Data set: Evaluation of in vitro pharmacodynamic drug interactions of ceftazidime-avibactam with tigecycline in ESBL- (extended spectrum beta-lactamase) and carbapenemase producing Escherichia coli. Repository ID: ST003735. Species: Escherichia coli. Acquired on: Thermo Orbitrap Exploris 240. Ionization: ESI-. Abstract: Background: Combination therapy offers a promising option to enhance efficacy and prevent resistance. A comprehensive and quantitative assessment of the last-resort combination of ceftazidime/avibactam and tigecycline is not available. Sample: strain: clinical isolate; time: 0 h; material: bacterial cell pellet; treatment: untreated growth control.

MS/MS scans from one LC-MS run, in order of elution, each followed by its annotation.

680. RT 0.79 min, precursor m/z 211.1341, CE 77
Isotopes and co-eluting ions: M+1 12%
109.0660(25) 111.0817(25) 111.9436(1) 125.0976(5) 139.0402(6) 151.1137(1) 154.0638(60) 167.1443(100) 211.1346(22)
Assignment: Ion C12H19O3-, likely [M-H]- of C12H20O3; structure open.
Candidates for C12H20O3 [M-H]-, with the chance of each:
  2-tert-butyl-5,5-dimethyl-4-oxohex-2-enoic acid, CC(C)(C)C(=O)C=C(C(=O)O)C(C)(C)C (6%)
  3,3-bis(2-methylpropyl)oxolane-2,5-dione, CC(C)CC1(CC(C)C)CC(=O)OC1=O (6%)
  3,5-ditert-butyl-5-hydroxyfuran-2-one, CC(C)(C)C1=CC(O)(C(C)(C)C)OC1=O (6%)
  3,4-ditert-butyloxolane-2,5-dione, CC(C)(C)C1C(=O)OC(=O)C1C(C)(C)C (3%)
  something else (79%)
Fragment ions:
  109.0660 C7H9O-
  111.0817 C7H11O-
  125.0976 C8H13O- (loss of C4H6O2)
  139.0402 C7H7O3- (loss of C5H12)
  154.0638 C8H10O3-•
  167.1443 C11H19O- (loss of CO2)
  211.1346 C12H19O3- precursor

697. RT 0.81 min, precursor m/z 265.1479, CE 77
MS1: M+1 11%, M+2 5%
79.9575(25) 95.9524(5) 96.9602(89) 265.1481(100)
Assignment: Dodecyl sulfate, CCCCCCCCCCCCOS(=O)(=O)O or a close isomer (C12H26O4S, [M-H]-). Class: Organic sulfuric acids and derivatives.
Candidates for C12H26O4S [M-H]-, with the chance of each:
  Dodecyl sulfate, CCCCCCCCCCCCOS(=O)(=O)O (91%)
  something else (9%)
Fragment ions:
  96.9602 HO4S-
  265.1481 C12H25O4S- precursor

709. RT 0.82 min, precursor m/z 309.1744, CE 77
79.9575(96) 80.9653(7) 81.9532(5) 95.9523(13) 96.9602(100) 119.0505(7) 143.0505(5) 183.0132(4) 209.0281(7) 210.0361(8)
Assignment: Ion formula C14H29O5S-; adduct and structure open. Class: Organic sulfuric acids and derivatives.
Fragment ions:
  80.9653 HO3S-
  96.9602 HO4S-
  119.0505 C8H7O-

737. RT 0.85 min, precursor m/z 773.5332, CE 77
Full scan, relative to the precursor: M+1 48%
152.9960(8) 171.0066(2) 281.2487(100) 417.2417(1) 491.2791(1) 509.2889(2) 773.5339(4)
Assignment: Level 3: PG 18:1_18:1 | C42H79O10P | [M-H]-. Double-bond positions are not determined.
Fragment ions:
  152.9960 C3H6O5P-
  281.2487 C18H33O2-
  773.5339 C42H78O10P- precursor

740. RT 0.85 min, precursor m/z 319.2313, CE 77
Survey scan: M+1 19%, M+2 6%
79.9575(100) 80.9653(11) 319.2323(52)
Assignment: Ion C17H35O3S-, likely [M-H]- of C17H36O3S; structure open.
Candidates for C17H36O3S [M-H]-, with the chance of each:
  heptadecane-1-sulfonic acid, CCCCCCCCCCCCCCCCCS(=O)(=O)O (10%)
  something else (90%)
Fragment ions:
  80.9653 HO3S-
  319.2323 C17H35O3S- precursor

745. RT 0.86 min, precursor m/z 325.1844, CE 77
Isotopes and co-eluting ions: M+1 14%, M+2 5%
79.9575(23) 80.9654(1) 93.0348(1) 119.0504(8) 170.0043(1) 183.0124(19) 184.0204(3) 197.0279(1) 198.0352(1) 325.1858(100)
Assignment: Ion C18H29O3S-, likely [M-H]- of C18H30O3S; structure open. Class: Benzene and substituted derivatives.
Candidates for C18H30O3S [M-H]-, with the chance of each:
  4-dodecan-3-ylbenzenesulfonic acid, CCCCCCCCCC(CC)c1ccc(S(=O)(=O)O)cc1 (14%)
  2-dodecan-3-ylbenzenesulfonic acid, CCCCCCCCCC(CC)c1ccccc1S(=O)(=O)O (5%)
  4-dodecan-2-ylbenzenesulfonic acid, CCCCCCCCCCC(C)c1ccc(S(=O)(=O)O)cc1 (5%)
  something else (76%)
Fragment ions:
  93.0348 C6H5O-
  119.0504 C8H7O-
  183.0124 C8H7O3S-
  184.0204 C8H8O3S-•
  197.0279 C9H9O3S-
  325.1858 C18H29O3S- precursor

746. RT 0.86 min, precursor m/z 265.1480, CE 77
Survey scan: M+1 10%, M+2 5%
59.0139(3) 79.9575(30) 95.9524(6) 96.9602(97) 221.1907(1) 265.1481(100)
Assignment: Dodecyl sulfate, CCCCCCCCCCCCOS(=O)(=O)O or a close isomer (C12H26O4S, [M-H]-). Class: Organic sulfuric acids and derivatives.
Candidates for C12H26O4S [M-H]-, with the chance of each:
  Dodecyl sulfate, CCCCCCCCCCCCOS(=O)(=O)O (91%)
  something else (9%)
Fragment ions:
  96.9602 HO4S-
  265.1481 C12H25O4S- precursor

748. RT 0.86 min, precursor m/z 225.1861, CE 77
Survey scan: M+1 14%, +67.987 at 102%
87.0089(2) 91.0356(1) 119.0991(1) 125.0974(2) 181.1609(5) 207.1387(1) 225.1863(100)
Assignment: Ion formula C14H25O2-; adduct and structure open. May be an in-source fragment.
Fragment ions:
  125.0974 C8H13O-
  181.1609 C12H21O- (loss of C2H4O)
  225.1863 C14H25O2- precursor

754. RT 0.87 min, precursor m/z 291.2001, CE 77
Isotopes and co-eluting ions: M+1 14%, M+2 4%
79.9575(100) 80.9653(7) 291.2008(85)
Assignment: Ion C15H31O3S-, likely [M-H]- of C15H32O3S; structure open. Class: Organic sulfonic acids and derivatives.
Candidates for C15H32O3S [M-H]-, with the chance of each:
  pentadecane-1-sulfonic acid, CCCCCCCCCCCCCCCS(=O)(=O)O (30%)
  pentadecane-4-sulfonic acid, CCCCCCCCCCCC(CCC)S(=O)(=O)O (3%)
  something else (67%)
Fragment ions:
  80.9653 HO3S-
  291.2008 C15H31O3S- precursor

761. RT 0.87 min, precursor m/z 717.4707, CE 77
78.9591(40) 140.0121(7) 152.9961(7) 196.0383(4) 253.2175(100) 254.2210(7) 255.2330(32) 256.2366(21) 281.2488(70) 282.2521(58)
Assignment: Ion C38H70O10P-, likely [M-H]- of C38H71O10P; structure open. Class: Glycerophospholipids.
Fragment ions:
  78.9591 O3P-
  152.9961 C3H6O5P-
  253.2175 C16H29O2-
  255.2330 C16H31O2-
  281.2488 C18H33O2-

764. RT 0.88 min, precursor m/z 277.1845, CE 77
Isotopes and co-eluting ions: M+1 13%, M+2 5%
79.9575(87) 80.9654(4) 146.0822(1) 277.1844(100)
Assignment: Ion C14H29O3S-, likely [M-H]- of C14H30O3S; structure open. Class: Organic sulfonic acids and derivatives.
Candidates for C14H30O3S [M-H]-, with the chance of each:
  tetradecane-1-sulfonic acid, CCCCCCCCCCCCCCS(=O)(=O)O (46%)
  tetradecane-6-sulfonic acid, CCCCCCCCC(CCCCC)S(=O)(=O)O (3%)
  tetradecane-5-sulfonic acid, CCCCCCCCCC(CCCC)S(=O)(=O)O (3%)
  something else (48%)
Fragment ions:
  80.9654 HO3S-
  277.1844 C14H29O3S- precursor

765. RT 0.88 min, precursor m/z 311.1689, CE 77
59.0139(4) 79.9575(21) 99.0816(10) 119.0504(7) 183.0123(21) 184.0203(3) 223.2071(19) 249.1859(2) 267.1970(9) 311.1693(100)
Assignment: Ion C17H27O3S-, likely [M-H]- of C17H28O3S; structure open. Class: Benzene and substituted derivatives.
Candidates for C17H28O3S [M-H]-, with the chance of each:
  4-undecan-3-ylbenzenesulfonic acid, CCCCCCCCC(CC)c1ccc(S(=O)(=O)O)cc1 (8%)
  4-undecan-2-ylbenzenesulfonic acid, CCCCCCCCCC(C)c1ccc(S(=O)(=O)O)cc1 (8%)
  something else (84%)
Fragment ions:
  59.0139 C2H3O2-
  99.0816 C6H11O-
  119.0504 C8H7O-
  183.0123 C8H7O3S-
  184.0203 C8H8O3S-•
  223.2071 C15H27O- (loss of C2O2S)
  249.1859 C16H25O2- (loss of CH2OS)
  267.1970 C16H27O3- (loss of CS)
  311.1693 C17H27O3S- precursor
